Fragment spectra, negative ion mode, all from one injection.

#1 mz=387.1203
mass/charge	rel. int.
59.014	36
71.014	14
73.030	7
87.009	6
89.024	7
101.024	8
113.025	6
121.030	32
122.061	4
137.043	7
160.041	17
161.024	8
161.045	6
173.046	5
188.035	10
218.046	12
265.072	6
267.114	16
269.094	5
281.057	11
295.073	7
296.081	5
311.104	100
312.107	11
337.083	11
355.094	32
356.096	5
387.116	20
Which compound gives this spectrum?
Ion C19H19N2O7-, likely [M-H]- of C19H20N2O7; structure open. (p = 0.93). Energy setting: 27.5.
Peak formulas, by exact mass: 387.116 = C19H19N2O7- precursor; 355.094 = C18H15N2O6- (CH4O lost); 337.083 = C18H13N2O5- (CH6O2 lost); 311.104 = C17H15N2O4- (C2H4O3 lost); 295.073 = C16H11N2O4- (C3H8O3 lost); 281.057 = C15H9N2O4-; 269.094 = C15H13N2O3-; 267.114 = C16H15N2O2-; 265.072 = C13H13O6-; 218.046 = C11H8NO4-; 188.035 = C10H6NO3-; 173.046 = C7H9O5-; 161.024 = C9H5O3-; 160.041 = C9H6NO2-; 122.061 = C7H8NO-; 121.030 = C7H5O2-; 113.025 = C5H5O3-; 101.024 = C4H5O3-; 89.024 = C3H5O3-; 87.009 = C3H3O3-; 73.030 = C3H5O2-; 71.014 = C3H3O2-; 59.014 = C2H3O2-

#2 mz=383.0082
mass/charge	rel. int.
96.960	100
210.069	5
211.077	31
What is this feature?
The ion is C15H11O10S-. (p = 0.93). Energy setting: 27.5.
Peak formulas, by exact mass: 96.960 = HO4S-

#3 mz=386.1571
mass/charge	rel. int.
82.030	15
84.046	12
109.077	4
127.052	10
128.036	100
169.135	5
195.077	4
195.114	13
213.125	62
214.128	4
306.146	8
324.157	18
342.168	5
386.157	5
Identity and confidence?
Ion C16H24N3O8-, likely [M-H]- of C16H25N3O8; structure open. Class: Carboxylic acids and derivatives. (p = 1.00). Energy setting: 27.5.
Peak formulas, by exact mass: 386.157 = C16H24N3O8- precursor; 342.168 = C15H24N3O6- (CO2 lost); 324.157 = C15H22N3O5- (CH2O3 lost); 306.146 = C15H20N3O4- (CH4O4 lost); 213.125 = C10H17N2O3-; 195.114 = C10H15N2O2-; 195.077 = C9H11N2O3-; 169.135 = C9H17N2O-; 128.036 = C5H6NO3-; 127.052 = C5H7N2O2-; 109.077 = C6H9N2-; 84.046 = C4H6NO-; 82.030 = C4H4NO-

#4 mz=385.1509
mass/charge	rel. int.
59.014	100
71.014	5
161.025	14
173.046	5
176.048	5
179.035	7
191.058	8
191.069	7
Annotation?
The ion is C18H25O9-. (p = 0.98). Energy setting: 27.5.
Peak formulas, by exact mass: 179.035 = C9H7O4-; 173.046 = C7H9O5-; 161.025 = C9H5O3-; 71.014 = C3H3O2-; 59.014 = C2H3O2-

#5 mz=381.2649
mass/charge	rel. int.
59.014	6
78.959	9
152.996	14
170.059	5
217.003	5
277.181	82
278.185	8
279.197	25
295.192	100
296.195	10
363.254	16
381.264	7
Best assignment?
Ion C22H37O5-, likely [M-H]- of C22H38O5; structure open. (p = 0.99). Energy setting: 27.5.
Peak formulas, by exact mass: 381.264 = C22H37O5- precursor; 363.254 = C22H35O4- (H2O lost); 295.192 = C17H27O4- (C5H10O lost); 279.197 = C17H27O3-; 277.181 = C17H25O3-; 59.014 = C2H3O2-

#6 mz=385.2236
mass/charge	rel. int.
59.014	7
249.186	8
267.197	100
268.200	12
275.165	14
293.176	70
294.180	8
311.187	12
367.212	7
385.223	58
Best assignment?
The ion is C20H33O7-. (p = 1.00). Energy setting: 27.5.
Peak formulas, by exact mass: 385.223 = C20H33O7- precursor; 367.212 = C20H31O6- (H2O lost); 311.187 = C17H27O5- (C3H6O2 lost); 293.176 = C17H25O4- (C3H8O3 lost); 275.165 = C17H23O3-; 267.197 = C16H27O3-; 249.186 = C16H25O2-; 59.014 = C2H3O2-

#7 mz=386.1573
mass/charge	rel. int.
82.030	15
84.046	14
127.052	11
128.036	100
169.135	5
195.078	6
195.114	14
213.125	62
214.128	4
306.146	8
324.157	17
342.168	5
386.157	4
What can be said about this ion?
Ion C16H24N3O8-, likely [M-H]- of C16H25N3O8; structure open. (p = 1.00). Energy setting: 27.5.
Peak formulas, by exact mass: 386.157 = C16H24N3O8- precursor; 342.168 = C15H24N3O6- (CO2 lost); 324.157 = C15H22N3O5- (CH2O3 lost); 306.146 = C15H20N3O4- (CH4O4 lost); 213.125 = C10H17N2O3-; 195.114 = C10H15N2O2-; 195.078 = C9H11N2O3-; 169.135 = C9H17N2O-; 128.036 = C5H6NO3-; 127.052 = C5H7N2O2-; 84.046 = C4H6NO-; 82.030 = C4H4NO-

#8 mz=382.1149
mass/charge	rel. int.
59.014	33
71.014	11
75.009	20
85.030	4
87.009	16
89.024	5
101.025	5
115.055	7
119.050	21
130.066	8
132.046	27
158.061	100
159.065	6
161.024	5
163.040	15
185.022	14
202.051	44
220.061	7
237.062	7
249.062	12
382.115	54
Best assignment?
Ion C17H20NO9-, likely [M-H]- of C17H21NO9; structure open. (p = 0.98). Energy setting: 27.5.
Peak formulas, by exact mass: 382.115 = C17H20NO9- precursor; 249.062 = C9H13O8-; 237.062 = C8H13O8-; 220.061 = C11H10NO4-; 202.051 = C11H8NO3-; 163.040 = C9H7O3-; 161.024 = C9H5O3-; 158.061 = C10H8NO-; 132.046 = C8H6NO-; 130.066 = C9H8N-; 119.050 = C8H7O-; 115.055 = C9H7-; 101.025 = C4H5O3-; 89.024 = C3H5O3-; 87.009 = C3H3O3-; 85.030 = C4H5O2-; 75.009 = C2H3O3-; 71.014 = C3H3O2-; 59.014 = C2H3O2-
Structure candidates for C17H21NO9 [M-H]-, most likely first: O=C(O)C(Cc1c[nH]c2ccc(O)cc12)OC1OC(CO)C(O)C(O)C1O (in silico) 0.09; O=C(O)C(CC1C(=O)Nc2ccccc21)OC1OC(CO)C(O)C(O)C1O (in silico) 0.03; not listed 0.88

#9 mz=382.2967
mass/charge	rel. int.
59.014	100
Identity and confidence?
Level 4: C22H41NO4 | [M-H]-. Energy setting: 27.5.
Peak formulas, by exact mass: 59.014 = C2H3O2-

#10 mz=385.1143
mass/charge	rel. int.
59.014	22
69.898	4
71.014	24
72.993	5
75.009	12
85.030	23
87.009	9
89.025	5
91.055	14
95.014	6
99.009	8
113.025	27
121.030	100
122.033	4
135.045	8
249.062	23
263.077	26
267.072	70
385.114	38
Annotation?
The ion is C17H21O10-. (p = 0.99). Energy setting: 27.5.
Peak formulas, by exact mass: 385.114 = C17H21O10- precursor; 267.072 = C9H15O9-; 263.077 = C10H15O8-; 249.062 = C9H13O8-; 135.045 = C8H7O2-; 121.030 = C7H5O2-; 113.025 = C5H5O3-; 99.009 = C4H3O3-; 95.014 = C5H3O2-; 91.055 = C7H7-; 89.025 = C3H5O3-; 87.009 = C3H3O3-; 85.030 = C4H5O2-; 75.009 = C2H3O3-; 72.993 = C2HO3-; 71.014 = C3H3O2-; 59.014 = C2H3O2-

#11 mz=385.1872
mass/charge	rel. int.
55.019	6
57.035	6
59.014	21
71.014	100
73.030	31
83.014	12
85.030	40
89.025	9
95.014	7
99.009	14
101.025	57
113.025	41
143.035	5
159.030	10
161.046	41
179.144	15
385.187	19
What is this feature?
Ion C19H29O8-, likely [M-H]- of C19H30O8; structure open. (p = 0.99). Energy setting: 27.5.
Peak formulas, by exact mass: 385.187 = C19H29O8- precursor; 179.144 = C12H19O-; 161.046 = C6H9O5-; 159.030 = C6H7O5-; 143.035 = C6H7O4-; 113.025 = C5H5O3-; 101.025 = C4H5O3-; 99.009 = C4H3O3-; 95.014 = C5H3O2-; 89.025 = C3H5O3-; 85.030 = C4H5O2-; 83.014 = C4H3O2-; 73.030 = C3H5O2-; 71.014 = C3H3O2-; 59.014 = C2H3O2-; 57.035 = C3H5O-; 55.019 = C3H3O-
Structure candidates for C19H30O8 [M-H]-, most likely first: CC(CCC1C(C(=O)O)=CC=CC1(C)C)OC1OC(CO)C(O)C(O)C1O (in silico) 0.11; not listed 0.89

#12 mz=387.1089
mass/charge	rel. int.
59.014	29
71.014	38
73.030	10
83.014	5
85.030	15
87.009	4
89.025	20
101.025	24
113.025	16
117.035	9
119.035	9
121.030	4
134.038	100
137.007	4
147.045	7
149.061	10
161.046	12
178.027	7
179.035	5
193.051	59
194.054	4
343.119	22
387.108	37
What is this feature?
The ion is C20H19O8-. (p = 1.00). Energy setting: 27.5.
Peak formulas, by exact mass: 387.108 = C20H19O8- precursor; 343.119 = C19H19O6- (CO2 lost); 193.051 = C10H9O4-; 179.035 = C9H7O4-; 161.046 = C6H9O5-; 149.061 = C9H9O2-; 147.045 = C9H7O2-; 134.038 = C8H6O2-•; 121.030 = C7H5O2-; 119.035 = C4H7O4-; 117.035 = C8H5O-; 113.025 = C5H5O3-; 101.025 = C4H5O3-; 89.025 = C3H5O3-; 87.009 = C3H3O3-; 85.030 = C4H5O2-; 83.014 = C4H3O2-; 73.030 = C3H5O2-; 71.014 = C3H3O2-; 59.014 = C2H3O2-

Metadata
Organism listed for the study: Juncus setchuensis
Acquired on: Q Exactive
Data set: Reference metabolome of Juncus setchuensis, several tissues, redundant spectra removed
